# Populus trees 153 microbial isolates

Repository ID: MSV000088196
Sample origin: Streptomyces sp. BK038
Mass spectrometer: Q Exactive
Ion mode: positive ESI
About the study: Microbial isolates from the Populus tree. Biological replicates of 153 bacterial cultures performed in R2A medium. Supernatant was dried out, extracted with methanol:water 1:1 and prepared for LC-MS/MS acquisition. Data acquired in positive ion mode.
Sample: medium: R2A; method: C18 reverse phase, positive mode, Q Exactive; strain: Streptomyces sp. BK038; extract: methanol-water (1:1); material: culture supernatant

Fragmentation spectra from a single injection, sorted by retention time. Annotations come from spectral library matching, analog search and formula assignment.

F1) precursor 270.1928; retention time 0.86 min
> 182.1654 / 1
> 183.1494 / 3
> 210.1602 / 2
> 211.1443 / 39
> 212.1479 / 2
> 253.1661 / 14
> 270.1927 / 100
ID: Likely formula C12H23N5O2 ([M+H]+, ion C12H24N5O2+). Likely class: Carboxylic acids and derivatives. (p = 0.99).
Structure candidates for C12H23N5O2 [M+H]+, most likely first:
- cyclo(L-Leu-Arg), CC(C)CC1NC(=O)C(CCCNC(=N)N)NC1=O (0.43)
- CCC(C)C1NC(=O)C(CCCNC(=N)N)NC1=O (in silico) (0.04)
- none of these (0.53)
Peak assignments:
- 183.1494: C10H19N2O+ (C2H5N3O lost)
- 210.1602: C11H20N3O+ (CH4N2O lost)
- 211.1443: C11H19N2O2+ (CH5N3 lost)
- 253.1661: C12H21N4O2+ (NH3 lost)
- 270.1927: C12H24N5O2+ precursor

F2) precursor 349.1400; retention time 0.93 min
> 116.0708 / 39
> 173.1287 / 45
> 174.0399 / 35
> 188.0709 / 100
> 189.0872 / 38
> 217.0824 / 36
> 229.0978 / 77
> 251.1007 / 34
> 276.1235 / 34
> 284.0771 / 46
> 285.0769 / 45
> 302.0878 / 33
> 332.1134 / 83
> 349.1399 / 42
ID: Composition C17H21N2O6+; not identified further. (p = 1.00).
Peak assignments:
- 116.0708: C5H10NO2+
- 174.0399: C6H8NO5+
- 188.0709: C11H10NO2+
- 189.0872: C7H13N2O4+
- 217.0824: C8H13N2O5+
- 229.0978: C13H13N2O2+
- 276.1235: C15H18NO4+ (C2H3NO2 lost)
- 285.0769: C16H13O5+ (CH8N2O lost)
- 332.1134: C17H18NO6+ (NH3 lost)
- 349.1399: C17H21N2O6+ precursor

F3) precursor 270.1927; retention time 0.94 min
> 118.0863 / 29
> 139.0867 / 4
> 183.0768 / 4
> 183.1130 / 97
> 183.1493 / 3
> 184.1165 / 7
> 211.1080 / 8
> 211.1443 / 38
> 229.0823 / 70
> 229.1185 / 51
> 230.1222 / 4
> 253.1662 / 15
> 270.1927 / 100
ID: Likely formula C12H23N5O2 ([M+H]+, ion C12H24N5O2+). Likely class: Carboxylic acids and derivatives. (p = 0.92).
Structure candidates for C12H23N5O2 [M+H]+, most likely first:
- cyclo(L-Leu-Arg), CC(C)CC1NC(=O)C(CCCNC(=N)N)NC1=O (0.27)
- CCC(C)C1NC(=O)C(CCCNC(=N)N)NC1=O (in silico) (0.03)
- none of these (0.70)
Peak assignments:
- 118.0863: C5H12NO2+
- 183.1130: C9H15N2O2+ (C3H9N3 lost)
- 211.1443: C11H19N2O2+ (CH5N3 lost)
- 253.1662: C12H21N4O2+ (NH3 lost)
- 270.1927: C12H24N5O2+ precursor

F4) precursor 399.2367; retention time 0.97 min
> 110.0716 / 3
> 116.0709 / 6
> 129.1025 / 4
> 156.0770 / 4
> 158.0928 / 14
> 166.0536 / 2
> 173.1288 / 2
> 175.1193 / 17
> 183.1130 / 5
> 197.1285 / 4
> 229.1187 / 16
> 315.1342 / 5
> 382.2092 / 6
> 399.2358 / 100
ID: Likely formula C17H30N6O5 ([M+H]+, ion C17H31N6O5+). (p = 0.92).
Peak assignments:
- 110.0716: C5H8N3+
- 116.0709: C5H10NO2+
- 156.0770: C6H10N3O2+
- 158.0928: C6H12N3O2+
- 166.0536: C11H6N2+•
- 173.1288: C8H17N2O2+
- 175.1193: C6H15N4O2+
- 183.1130: C9H15N2O2+
- 197.1285: C10H17N2O2+
- 229.1187: C10H17N2O4+
- 382.2092: C17H28N5O5+ (NH3 lost)
- 399.2358: C17H31N6O5+ precursor

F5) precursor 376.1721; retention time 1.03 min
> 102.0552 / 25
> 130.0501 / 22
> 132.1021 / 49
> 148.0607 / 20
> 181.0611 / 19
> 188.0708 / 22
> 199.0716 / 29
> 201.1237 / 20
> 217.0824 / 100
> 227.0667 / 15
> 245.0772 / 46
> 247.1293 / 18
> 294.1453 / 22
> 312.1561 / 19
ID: Likely formula C15H25N3O8 ([M+H]+, ion C15H26N3O8+). (p = 0.95).
Peak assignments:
- 102.0552: C4H8NO2+
- 130.0501: C5H8NO3+
- 132.1021: C6H14NO2+
- 148.0607: C5H10NO4+
- 181.0611: C8H9N2O3+
- 188.0708: C11H10NO2+
- 199.0716: C8H11N2O4+
- 201.1237: C9H17N2O3+
- 217.0824: C8H13N2O5+
- 227.0667: C9H11N2O5+
- 245.0772: C9H13N2O6+
- 247.1293: C10H19N2O5+
- 294.1453: C14H20N3O4+ (CH6O4 lost)
- 312.1561: C14H22N3O5+ (CH2O2 + H2O lost)

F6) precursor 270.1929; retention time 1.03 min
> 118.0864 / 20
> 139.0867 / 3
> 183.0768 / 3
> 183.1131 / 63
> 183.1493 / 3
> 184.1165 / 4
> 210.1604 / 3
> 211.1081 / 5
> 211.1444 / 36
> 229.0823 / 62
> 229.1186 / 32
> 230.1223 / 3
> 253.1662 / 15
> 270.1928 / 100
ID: Likely formula C12H23N5O2 ([M+H]+, ion C12H24N5O2+). Likely class: Carboxylic acids and derivatives. (p = 0.92).
Structure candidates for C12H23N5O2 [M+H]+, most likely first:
- cyclo(L-Leu-Arg), CC(C)CC1NC(=O)C(CCCNC(=N)N)NC1=O (0.27)
- CCC(C)C1NC(=O)C(CCCNC(=N)N)NC1=O (in silico) (0.03)
- none of these (0.70)
Peak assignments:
- 118.0864: C5H12NO2+
- 139.0867: C7H11N2O+
- 183.1131: C9H15N2O2+ (C3H9N3 lost)
- 183.1493: C10H19N2O+ (C2H5N3O lost)
- 210.1604: C11H20N3O+ (CH4N2O lost)
- 211.1444: C11H19N2O2+ (CH5N3 lost)
- 253.1662: C12H21N4O2+ (NH3 lost)
- 270.1928: C12H24N5O2+ precursor

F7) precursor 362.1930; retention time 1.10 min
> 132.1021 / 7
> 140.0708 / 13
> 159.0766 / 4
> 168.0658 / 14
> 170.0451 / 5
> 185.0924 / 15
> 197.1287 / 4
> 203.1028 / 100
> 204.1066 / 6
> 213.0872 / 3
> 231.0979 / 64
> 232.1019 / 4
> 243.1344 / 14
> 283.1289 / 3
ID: Likely formula C15H27N3O7 ([M+H]+, ion C15H28N3O7+). (p = 1.00).
Peak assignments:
- 132.1021: C6H14NO2+
- 140.0708: C7H10NO2+
- 168.0658: C8H10NO3+
- 170.0451: C7H8NO4+
- 185.0924: C8H13N2O3+
- 197.1287: C10H17N2O2+
- 203.1028: C8H15N2O4+
- 231.0979: C9H15N2O5+
- 243.1344: C11H19N2O4+

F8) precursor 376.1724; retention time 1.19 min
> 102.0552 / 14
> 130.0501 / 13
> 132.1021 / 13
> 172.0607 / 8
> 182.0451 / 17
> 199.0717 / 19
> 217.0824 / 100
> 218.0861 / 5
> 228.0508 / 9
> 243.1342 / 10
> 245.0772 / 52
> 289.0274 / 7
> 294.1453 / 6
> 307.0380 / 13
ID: Likely formula C15H25N3O8 ([M+H]+, ion C15H26N3O8+). (p = 0.98).
Peak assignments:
- 102.0552: C4H8NO2+
- 130.0501: C5H8NO3+
- 132.1021: C6H14NO2+
- 172.0607: C7H10NO4+
- 182.0451: C8H8NO4+
- 199.0717: C8H11N2O4+
- 217.0824: C8H13N2O5+
- 228.0508: C9H10NO6+
- 243.1342: C11H19N2O4+
- 245.0772: C9H13N2O6+
- 294.1453: C14H20N3O4+ (CH6O4 lost)

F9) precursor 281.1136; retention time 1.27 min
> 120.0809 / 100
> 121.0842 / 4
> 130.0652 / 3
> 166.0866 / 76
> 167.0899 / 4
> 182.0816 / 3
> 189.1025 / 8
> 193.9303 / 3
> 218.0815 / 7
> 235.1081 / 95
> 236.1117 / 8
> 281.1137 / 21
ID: C13H16N2O5, [M+H]+: Asp-Phe or an isomer (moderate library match). NC(CC(=O)O)C(O)=NC(Cc1ccccc1)C(=O)O. Class: Organic acids and derivatives > Carboxylic acids and derivatives.
Peak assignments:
- 120.0809: C8H10N+
- 130.0652: C9H8N+
- 166.0866: C9H12NO2+
- 235.1081: C12H15N2O3+ (CH2O2 lost)
- 281.1137: C13H17N2O5+ precursor

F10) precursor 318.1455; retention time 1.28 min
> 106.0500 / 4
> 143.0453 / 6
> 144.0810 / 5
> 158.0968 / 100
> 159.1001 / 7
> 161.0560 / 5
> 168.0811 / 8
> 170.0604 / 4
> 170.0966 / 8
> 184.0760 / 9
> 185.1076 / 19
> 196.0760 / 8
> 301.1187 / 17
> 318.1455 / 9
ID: Likely formula C16H19N3O4 ([M+H]+, ion C16H20N3O4+). Likely class: Harmala alkaloids. (p = 1.00).
Structure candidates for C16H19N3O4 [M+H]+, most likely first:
- CC1NC(C(=O)NC(CO)C(=O)O)Cc2c1[nH]c1ccccc21 (in silico) (0.14)
- none of these (0.86)
Peak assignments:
- 143.0453: C5H7N2O3+
- 144.0810: C10H10N+
- 158.0968: C11H12N+
- 161.0560: C5H9N2O4+
- 168.0811: C12H10N+
- 170.0604: C11H8NO+
- 170.0966: C12H12N+
- 184.0760: C12H10NO+
- 185.1076: C12H13N2+
- 196.0760: C13H10NO+
- 301.1187: C16H17N2O4+ (NH3 lost)
- 318.1455: C16H20N3O4+ precursor

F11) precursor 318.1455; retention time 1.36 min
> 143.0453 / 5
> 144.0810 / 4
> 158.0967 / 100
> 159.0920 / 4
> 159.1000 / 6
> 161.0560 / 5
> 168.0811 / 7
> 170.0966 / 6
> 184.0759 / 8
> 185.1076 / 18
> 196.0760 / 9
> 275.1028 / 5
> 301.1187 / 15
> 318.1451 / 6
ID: Likely formula C16H19N3O4 ([M+H]+, ion C16H20N3O4+). Likely class: Harmala alkaloids. (p = 1.00).
Structure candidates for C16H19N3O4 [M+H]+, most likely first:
- CC1NC(C(=O)NC(CO)C(=O)O)Cc2c1[nH]c1ccccc21 (in silico) (0.14)
- none of these (0.86)
Peak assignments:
- 143.0453: C5H7N2O3+
- 144.0810: C10H10N+
- 158.0967: C11H12N+
- 161.0560: C5H9N2O4+
- 168.0811: C12H10N+
- 170.0966: C12H12N+
- 184.0759: C12H10NO+
- 185.1076: C12H13N2+
- 196.0760: C13H10NO+
- 275.1028: C14H15N2O4+ (C2H5N lost)
- 301.1187: C16H17N2O4+ (NH3 lost)
- 318.1451: C16H20N3O4+ precursor

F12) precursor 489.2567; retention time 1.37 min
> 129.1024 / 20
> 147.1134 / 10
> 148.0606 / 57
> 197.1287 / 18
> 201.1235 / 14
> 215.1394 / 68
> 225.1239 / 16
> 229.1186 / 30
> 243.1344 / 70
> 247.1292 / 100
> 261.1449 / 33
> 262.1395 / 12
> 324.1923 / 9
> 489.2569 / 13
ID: Likely formula C21H36N4O9 ([M+H]+, ion C21H37N4O9+). Likely class: Polypeptides. (p = 0.99).
Peak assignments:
- 147.1134: C6H15N2O2+
- 148.0606: C5H10NO4+
- 197.1287: C10H17N2O2+
- 201.1235: C9H17N2O3+
- 215.1394: C10H19N2O3+
- 225.1239: C11H17N2O3+
- 229.1186: C10H17N2O4+
- 243.1344: C11H19N2O4+
- 247.1292: C10H19N2O5+
- 261.1449: C11H21N2O5+
- 262.1395: C10H20N3O5+
- 324.1923: C16H26N3O4+
- 489.2569: C21H37N4O9+ precursor

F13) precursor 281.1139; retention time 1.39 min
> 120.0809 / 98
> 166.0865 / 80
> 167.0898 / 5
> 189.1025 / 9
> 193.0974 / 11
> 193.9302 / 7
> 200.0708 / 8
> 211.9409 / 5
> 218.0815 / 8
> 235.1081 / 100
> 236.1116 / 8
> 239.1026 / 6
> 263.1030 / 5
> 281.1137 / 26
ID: Tentative: Asp-Phe (C13H16N2O5, [M+H]+), NC(CC(=O)O)C(O)=NC(Cc1ccccc1)C(=O)O, or a close isomer. Class: Organic acids and derivatives / Carboxylic acids and derivatives.
Peak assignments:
- 120.0809: C8H10N+
- 166.0865: C9H12NO2+
- 189.1025: C11H13N2O+ (C2H4O4 lost)
- 200.0708: C12H10NO2+ (CH7NO3 lost)
- 218.0815: C12H12NO3+ (CH5NO2 lost)
- 235.1081: C12H15N2O3+ (CH2O2 lost)
- 263.1030: C13H15N2O4+ (H2O lost)
- 281.1137: C13H17N2O5+ precursor

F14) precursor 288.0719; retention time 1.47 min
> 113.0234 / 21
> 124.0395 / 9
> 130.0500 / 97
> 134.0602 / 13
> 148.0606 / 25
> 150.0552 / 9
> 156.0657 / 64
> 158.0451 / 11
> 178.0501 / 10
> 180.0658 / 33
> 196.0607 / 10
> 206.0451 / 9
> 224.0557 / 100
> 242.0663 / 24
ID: Likely formula C11H13NO8 ([M+H]+, ion C11H14NO8+). Likely class: Carboxylic acids and derivatives. (p = 0.87).
Peak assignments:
- 113.0234: C5H5O3+
- 124.0395: C6H6NO2+
- 130.0500: C5H8NO3+
- 134.0602: C8H8NO+
- 148.0606: C5H10NO4+
- 150.0552: C8H8NO2+
- 156.0657: C7H10NO3+
- 158.0451: C6H8NO4+
- 178.0501: C9H8NO3+
- 180.0658: C9H10NO3+
- 196.0607: C9H10NO4+ (C2H4O4 lost)
- 206.0451: C10H8NO4+ (CH6O4 lost)
- 224.0557: C10H10NO5+ (CH2O2 + H2O lost)
- 242.0663: C10H12NO6+ (CH2O2 lost)

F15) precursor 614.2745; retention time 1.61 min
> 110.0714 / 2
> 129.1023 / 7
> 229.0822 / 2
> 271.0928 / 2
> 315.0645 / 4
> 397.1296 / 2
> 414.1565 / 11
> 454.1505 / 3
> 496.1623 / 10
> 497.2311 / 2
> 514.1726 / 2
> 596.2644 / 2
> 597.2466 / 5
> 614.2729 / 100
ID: Formula only (level 4): C29H36FN7O7, [M+H]+.
Peak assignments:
- 110.0714: C5H8N3+
- 229.0822: C9H13N2O5+
- 454.1505: C17H21FN7O7+
- 496.1623: C24H23FN5O6+
- 514.1726: C24H25FN5O7+
- 596.2644: C29H35FN7O6+ (H2O lost)
- 597.2466: C29H34FN6O7+ (NH3 lost)
- 614.2729: C29H37FN7O7+ precursor

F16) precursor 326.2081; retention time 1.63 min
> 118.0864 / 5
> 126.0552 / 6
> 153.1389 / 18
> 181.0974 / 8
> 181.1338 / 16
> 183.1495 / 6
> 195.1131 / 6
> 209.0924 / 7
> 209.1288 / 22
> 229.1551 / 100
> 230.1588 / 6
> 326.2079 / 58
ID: Likely formula C16H27N3O4 ([M+H]+, ion C16H28N3O4+). (p = 0.98).
Peak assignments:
- 118.0864: C5H12NO2+
- 126.0552: C6H8NO2+
- 153.1389: C9H17N2+
- 181.0974: C9H13N2O2+
- 181.1338: C10H17N2O+
- 183.1495: C10H19N2O+
- 195.1131: C10H15N2O2+
- 209.0924: C10H13N2O3+
- 209.1288: C11H17N2O2+
- 229.1551: C11H21N2O3+ (C5H7NO lost)
- 326.2079: C16H28N3O4+ precursor

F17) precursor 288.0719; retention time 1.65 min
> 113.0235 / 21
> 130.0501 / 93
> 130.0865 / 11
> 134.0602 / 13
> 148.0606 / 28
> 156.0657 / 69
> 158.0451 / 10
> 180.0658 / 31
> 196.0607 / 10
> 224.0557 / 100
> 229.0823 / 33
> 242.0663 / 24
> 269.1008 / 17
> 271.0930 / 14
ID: Likely formula C11H13NO8 ([M+H]+, ion C11H14NO8+). Likely class: Carboxylic acids and derivatives. (p = 0.85).
Peak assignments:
- 113.0235: C5H5O3+
- 130.0501: C5H8NO3+
- 134.0602: C8H8NO+
- 148.0606: C5H10NO4+
- 156.0657: C7H10NO3+
- 158.0451: C6H8NO4+
- 180.0658: C9H10NO3+
- 196.0607: C9H10NO4+ (C2H4O4 lost)
- 224.0557: C10H10NO5+ (CH2O2 + H2O lost)
- 242.0663: C10H12NO6+ (CH2O2 lost)

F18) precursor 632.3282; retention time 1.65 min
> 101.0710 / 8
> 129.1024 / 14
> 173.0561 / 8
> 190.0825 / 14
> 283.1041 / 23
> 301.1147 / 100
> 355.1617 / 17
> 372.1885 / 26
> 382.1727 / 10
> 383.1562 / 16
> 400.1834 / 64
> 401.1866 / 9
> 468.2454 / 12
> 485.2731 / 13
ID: Likely formula C26H45N7O11 ([M+H]+, ion C26H46N7O11+). (p = 0.91).
Peak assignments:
- 101.0710: C4H9N2O+
- 173.0561: C6H9N2O4+
- 190.0825: C6H12N3O4+

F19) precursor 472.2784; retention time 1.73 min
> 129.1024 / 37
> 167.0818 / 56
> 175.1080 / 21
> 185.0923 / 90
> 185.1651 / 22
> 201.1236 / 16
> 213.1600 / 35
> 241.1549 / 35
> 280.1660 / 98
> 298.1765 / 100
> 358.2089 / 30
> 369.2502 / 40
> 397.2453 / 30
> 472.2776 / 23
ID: Likely formula C21H37N5O7 ([M+H]+, ion C21H38N5O7+). (p = 0.95).
Peak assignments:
- 167.0818: C8H11N2O2+
- 175.1080: C7H15N2O3+
- 185.0923: C8H13N2O3+
- 185.1651: C10H21N2O+
- 201.1236: C9H17N2O3+
- 213.1600: C11H21N2O2+
- 241.1549: C12H21N2O3+
- 280.1660: C14H22N3O3+
- 298.1765: C14H24N3O4+
- 358.2089: C15H28N5O5+
- 369.2502: C18H33N4O4+
- 397.2453: C19H33N4O5+ (C2H5NO2 lost)
- 472.2776: C21H38N5O7+ precursor

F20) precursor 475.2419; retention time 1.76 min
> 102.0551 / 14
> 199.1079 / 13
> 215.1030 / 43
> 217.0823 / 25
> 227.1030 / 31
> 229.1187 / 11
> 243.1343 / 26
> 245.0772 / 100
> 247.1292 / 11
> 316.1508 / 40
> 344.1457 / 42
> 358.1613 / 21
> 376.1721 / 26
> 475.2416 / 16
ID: Likely formula C20H34N4O9 ([M+H]+, ion C20H35N4O9+). Likely class: Polypeptides. (p = 0.98).
Peak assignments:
- 102.0551: C4H8NO2+
- 199.1079: C9H15N2O3+
- 215.1030: C9H15N2O4+
- 217.0823: C8H13N2O5+
- 227.1030: C10H15N2O4+
- 229.1187: C10H17N2O4+
- 243.1343: C11H19N2O4+
- 245.0772: C9H13N2O6+
- 247.1292: C10H19N2O5+
- 316.1508: C13H22N3O6+
- 344.1457: C14H22N3O7+
- 358.1613: C15H24N3O7+
- 376.1721: C15H26N3O8+ (C5H9NO lost)
- 475.2416: C20H35N4O9+ precursor

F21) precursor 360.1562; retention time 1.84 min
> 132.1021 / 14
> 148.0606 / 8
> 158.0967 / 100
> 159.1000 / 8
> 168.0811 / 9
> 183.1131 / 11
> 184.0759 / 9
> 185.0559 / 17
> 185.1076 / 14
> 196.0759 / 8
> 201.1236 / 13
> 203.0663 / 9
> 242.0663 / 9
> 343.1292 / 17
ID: Likely formula C18H21N3O5 ([M+H]+, ion C18H22N3O5+). (p = 0.98).
Structure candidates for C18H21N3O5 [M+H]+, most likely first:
- CC1NC(C(=O)NC(CCC(=O)O)C(=O)O)Cc2c1[nH]c1ccccc21 (in silico) (0.14)
- none of these (0.86)
Peak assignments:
- 132.1021: C6H14NO2+
- 148.0606: C5H10NO4+
- 158.0967: C11H12N+
- 168.0811: C12H10N+
- 183.1131: C9H15N2O2+
- 184.0759: C12H10NO+
- 185.0559: C7H9N2O4+
- 185.1076: C12H13N2+
- 196.0759: C13H10NO+
- 201.1236: C9H17N2O3+
- 203.0663: C7H11N2O5+
- 343.1292: C18H19N2O5+ (NH3 lost)

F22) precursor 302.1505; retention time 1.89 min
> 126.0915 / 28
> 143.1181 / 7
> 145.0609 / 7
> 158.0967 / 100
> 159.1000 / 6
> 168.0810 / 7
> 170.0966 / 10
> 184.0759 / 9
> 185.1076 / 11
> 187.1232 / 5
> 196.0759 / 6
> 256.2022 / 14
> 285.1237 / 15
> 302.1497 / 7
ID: Likely formula C16H19N3O3 ([M+H]+, ion C16H20N3O3+). (p = 0.97).
Structure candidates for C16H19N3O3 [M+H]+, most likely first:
- CC(NC(=O)C1Cc2c([nH]c3ccccc23)C(C)N1)C(=O)O (in silico) (0.16)
- none of these (0.84)
Peak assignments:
- 126.0915: C7H12NO+
- 143.1181: C7H15N2O+
- 145.0609: C5H9N2O3+
- 158.0967: C11H12N+
- 168.0810: C12H10N+
- 170.0966: C12H12N+
- 184.0759: C12H10NO+
- 185.1076: C12H13N2+
- 187.1232: C12H15N2+
- 196.0759: C13H10NO+
- 285.1237: C16H17N2O3+ (NH3 lost)
- 302.1497: C16H20N3O3+ precursor

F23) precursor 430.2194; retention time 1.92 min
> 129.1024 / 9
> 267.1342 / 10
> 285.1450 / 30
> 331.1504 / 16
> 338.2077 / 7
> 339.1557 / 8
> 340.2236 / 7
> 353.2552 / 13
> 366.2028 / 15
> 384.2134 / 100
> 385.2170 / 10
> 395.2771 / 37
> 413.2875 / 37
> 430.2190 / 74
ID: Likely formula C19H31N3O8 ([M+H]+, ion C19H32N3O8+). Likely class: Carboxylic acids and derivatives. (p = 0.93).
Peak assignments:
- 267.1342: C13H19N2O4+
- 285.1450: C13H21N2O5+
- 331.1504: C14H23N2O7+ (C5H9NO lost)
- 338.2077: C17H28N3O4+ (C2H4O4 lost)
- 339.1557: C16H23N2O6+ (C3H9NO2 lost)
- 340.2236: C17H30N3O4+ (C2H2O4 lost)
- 366.2028: C18H28N3O5+ (CH2O2 + H2O lost)
- 384.2134: C18H30N3O6+ (CH2O2 lost)
- 430.2190: C19H32N3O8+ precursor

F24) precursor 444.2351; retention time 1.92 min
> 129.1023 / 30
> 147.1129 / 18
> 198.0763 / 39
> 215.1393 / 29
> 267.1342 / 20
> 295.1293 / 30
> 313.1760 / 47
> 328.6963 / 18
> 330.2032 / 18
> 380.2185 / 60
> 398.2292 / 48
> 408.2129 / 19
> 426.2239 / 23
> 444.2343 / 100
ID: Likely formula C20H33N3O8 ([M+H]+, ion C20H34N3O8+). Likely class: Carboxylic acids and derivatives. (p = 0.92).
Peak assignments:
- 147.1129: C6H15N2O2+
- 198.0763: C9H12NO4+
- 215.1393: C10H19N2O3+
- 267.1342: C13H19N2O4+
- 295.1293: C14H19N2O5+
- 313.1760: C15H25N2O5+
- 330.2032: C15H28N3O5+
- 380.2185: C19H30N3O5+ (CH2O2 + H2O lost)
- 398.2292: C19H32N3O6+ (CH2O2 lost)
- 408.2129: C20H30N3O6+ (2 H2O lost)
- 426.2239: C20H32N3O7+ (H2O lost)
- 444.2343: C20H34N3O8+ precursor

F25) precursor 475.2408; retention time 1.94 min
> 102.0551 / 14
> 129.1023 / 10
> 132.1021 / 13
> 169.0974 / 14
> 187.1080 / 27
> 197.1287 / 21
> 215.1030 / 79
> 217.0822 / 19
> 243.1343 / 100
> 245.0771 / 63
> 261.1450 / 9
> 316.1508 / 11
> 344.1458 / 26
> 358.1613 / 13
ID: Likely formula C20H34N4O9 ([M+H]+, ion C20H35N4O9+). Likely class: Polypeptides. (p = 0.97).
Peak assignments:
- 102.0551: C4H8NO2+
- 132.1021: C6H14NO2+
- 169.0974: C8H13N2O2+
- 187.1080: C8H15N2O3+
- 197.1287: C10H17N2O2+
- 215.1030: C9H15N2O4+
- 217.0822: C8H13N2O5+
- 243.1343: C11H19N2O4+
- 245.0771: C9H13N2O6+
- 261.1450: C11H21N2O5+
- 316.1508: C13H22N3O6+
- 344.1458: C14H22N3O7+
- 358.1613: C15H24N3O7+

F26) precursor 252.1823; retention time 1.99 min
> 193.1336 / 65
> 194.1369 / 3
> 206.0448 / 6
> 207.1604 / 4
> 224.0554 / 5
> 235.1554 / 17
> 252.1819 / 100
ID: Likely formula C12H21N5O ([M+H]+, ion C12H22N5O+). (p = 0.98).
Structure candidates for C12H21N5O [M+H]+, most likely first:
- Arglecin, CC(C)Cc1ncc(CCCNC(=N)N)[nH]c1=O (0.21)
- CC(C)C1C(=O)C(CCCNC(=N)N)=NC=C1N (0.08)
- C=C1NC(CCCN=C(N)N)C(=O)N2CCCC12 (in silico) (0.03)
- none of these (0.68)
Peak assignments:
- 193.1336: C11H17N2O+ (CH5N3 lost)
- 207.1604: C11H19N4+ (CH3NO lost)
- 235.1554: C12H19N4O+ (NH3 lost)
- 252.1819: C12H22N5O+ precursor

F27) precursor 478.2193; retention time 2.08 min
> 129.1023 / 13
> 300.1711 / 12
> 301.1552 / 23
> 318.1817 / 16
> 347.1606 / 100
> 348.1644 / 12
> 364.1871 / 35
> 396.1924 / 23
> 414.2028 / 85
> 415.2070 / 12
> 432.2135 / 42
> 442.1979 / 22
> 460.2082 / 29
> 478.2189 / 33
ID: Likely formula C23H31N3O8 ([M+H]+, ion C23H32N3O8+). (p = 0.94).
Structure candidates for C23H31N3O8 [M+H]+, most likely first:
- O=C(O)CCCC(=O)NCCCCC(NC1CCc2ccccc2N(CC(=O)O)C1=O)C(=O)O (in silico) (0.13)
- none of these (0.87)
Peak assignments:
- 300.1711: C17H22N3O2+
- 301.1552: C17H21N2O3+
- 318.1817: C17H24N3O3+
- 347.1606: C18H23N2O5+
- 364.1871: C18H26N3O5+
- 396.1924: C22H26N3O4+ (CH6O4 lost)
- 414.2028: C22H28N3O5+ (CH2O2 + H2O lost)
- 432.2135: C22H30N3O6+ (CH2O2 lost)
- 442.1979: C23H28N3O6+ (2 H2O lost)
- 460.2082: C23H30N3O7+ (H2O lost)
- 478.2189: C23H32N3O8+ precursor

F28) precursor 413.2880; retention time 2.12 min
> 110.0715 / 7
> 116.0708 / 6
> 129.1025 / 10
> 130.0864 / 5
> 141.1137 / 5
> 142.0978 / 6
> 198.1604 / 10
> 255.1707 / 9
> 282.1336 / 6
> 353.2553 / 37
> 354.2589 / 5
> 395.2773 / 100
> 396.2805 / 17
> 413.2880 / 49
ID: Level 3: C19H36N6O4 | [M+H]+ | Leupeptin analogue LVR (or VLR) or isomer | CC(=O)NC(CC(C)C)C(=O)NC(C(=O)NC(C=O)CCCN=C(N)N)C(C)C. (Organic acids and derivatives / Carboxylic acids and derivatives).
Peak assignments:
- 142.0978: C6H12N3O+
- 198.1604: C10H20N3O+
- 255.1707: C13H23N2O3+
- 353.2553: C18H33N4O3+ (CH4N2O lost)
- 395.2773: C19H35N6O3+ (H2O lost)
- 413.2880: C19H37N6O4+ precursor

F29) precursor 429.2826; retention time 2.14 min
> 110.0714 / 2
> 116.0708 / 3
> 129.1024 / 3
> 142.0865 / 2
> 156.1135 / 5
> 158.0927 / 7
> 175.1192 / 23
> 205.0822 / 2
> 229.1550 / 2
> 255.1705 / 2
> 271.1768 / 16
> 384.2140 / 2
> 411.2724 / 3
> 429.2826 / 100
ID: Likely formula C19H36N6O5 ([M+H]+, ion C19H37N6O5+). (p = 0.98).
Peak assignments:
- 110.0714: C5H8N3+
- 116.0708: C5H10NO2+
- 142.0865: C7H12NO2+
- 156.1135: C7H14N3O+
- 158.0927: C6H12N3O2+
- 175.1192: C6H15N4O2+
- 205.0822: C7H13N2O5+
- 229.1550: C11H21N2O3+
- 255.1705: C13H23N2O3+
- 271.1768: C12H23N4O3+
- 411.2724: C19H35N6O4+ (H2O lost)
- 429.2826: C19H37N6O5+ precursor

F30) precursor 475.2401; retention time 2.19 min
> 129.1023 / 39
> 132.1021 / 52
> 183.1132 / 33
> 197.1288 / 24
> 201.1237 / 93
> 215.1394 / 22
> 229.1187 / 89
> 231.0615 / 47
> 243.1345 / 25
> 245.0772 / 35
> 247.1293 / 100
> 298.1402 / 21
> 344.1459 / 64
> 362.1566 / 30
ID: Likely formula C20H34N4O9 ([M+H]+, ion C20H35N4O9+). (p = 0.98).
Peak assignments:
- 132.1021: C6H14NO2+
- 183.1132: C9H15N2O2+
- 197.1288: C10H17N2O2+
- 201.1237: C9H17N2O3+
- 215.1394: C10H19N2O3+
- 229.1187: C10H17N2O4+
- 231.0615: C8H11N2O6+
- 243.1345: C11H19N2O4+
- 245.0772: C9H13N2O6+
- 247.1293: C10H19N2O5+
- 298.1402: C13H20N3O5+
- 344.1459: C14H22N3O7+
- 362.1566: C14H24N3O8+

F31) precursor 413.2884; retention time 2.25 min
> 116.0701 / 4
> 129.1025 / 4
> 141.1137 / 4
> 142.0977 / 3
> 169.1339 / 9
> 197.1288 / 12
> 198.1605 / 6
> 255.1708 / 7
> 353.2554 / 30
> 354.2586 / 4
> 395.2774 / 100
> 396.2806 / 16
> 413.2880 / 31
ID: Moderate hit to Leupeptin analogue LVR (or VLR), CC(=O)NC(CC(C)C)C(=O)NC(C(=O)NC(C=O)CCCN=C(N)N)C(C)C; C19H36N6O4 as [M+H]+. The formula is firmer than the structure. Belongs to Organic acids and derivatives > Carboxylic acids and derivatives.
Peak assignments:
- 142.0977: C6H12N3O+
- 198.1605: C10H20N3O+
- 255.1708: C13H23N2O3+
- 353.2554: C18H33N4O3+ (CH4N2O lost)
- 395.2774: C19H35N6O3+ (H2O lost)
- 413.2880: C19H37N6O4+ precursor

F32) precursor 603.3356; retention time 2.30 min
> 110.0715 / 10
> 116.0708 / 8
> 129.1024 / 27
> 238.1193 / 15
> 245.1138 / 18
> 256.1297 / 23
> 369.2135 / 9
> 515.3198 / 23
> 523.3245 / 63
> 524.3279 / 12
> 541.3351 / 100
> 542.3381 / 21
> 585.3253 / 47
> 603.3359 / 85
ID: Best ion formula, uncertain: C26H47N6O10+. This ion alone may not settle the call. (p = 0.77).
Peak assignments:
- 110.0715: C5H8N3+
- 116.0708: C5H10NO2+
- 238.1193: C11H16N3O3+
- 256.1297: C11H18N3O4+
- 515.3198: C23H43N6O7+ (C3H4O3 lost)
- 541.3351: C25H45N6O7+ (CH2O3 lost)
- 585.3253: C26H45N6O9+ (H2O lost)
- 603.3359: C26H47N6O10+ precursor

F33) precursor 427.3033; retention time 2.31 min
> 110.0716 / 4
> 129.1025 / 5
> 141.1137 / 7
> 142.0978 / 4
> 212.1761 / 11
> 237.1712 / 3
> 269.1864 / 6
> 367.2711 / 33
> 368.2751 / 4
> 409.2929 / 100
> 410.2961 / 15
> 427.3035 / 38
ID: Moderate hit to leupeptin, C(=O)(NC(CC(C)C)C(=O)NC(C=O)CCCN=C(N)N)C(CC(C)C)NC(C)=O; C20H38N6O4 as [M+H]+. The formula is firmer than the structure. Class: Organic acids and derivatives / Carboxylic acids and derivatives.
Peak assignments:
- 141.1137: C6H13N4+
- 142.0978: C6H12N3O+
- 212.1761: C11H22N3O+
- 237.1712: C12H21N4O+
- 269.1864: C14H25N2O3+
- 367.2711: C19H35N4O3+ (CH4N2O lost)
- 409.2929: C20H37N6O3+ (H2O lost)
- 427.3035: C20H39N6O4+ precursor
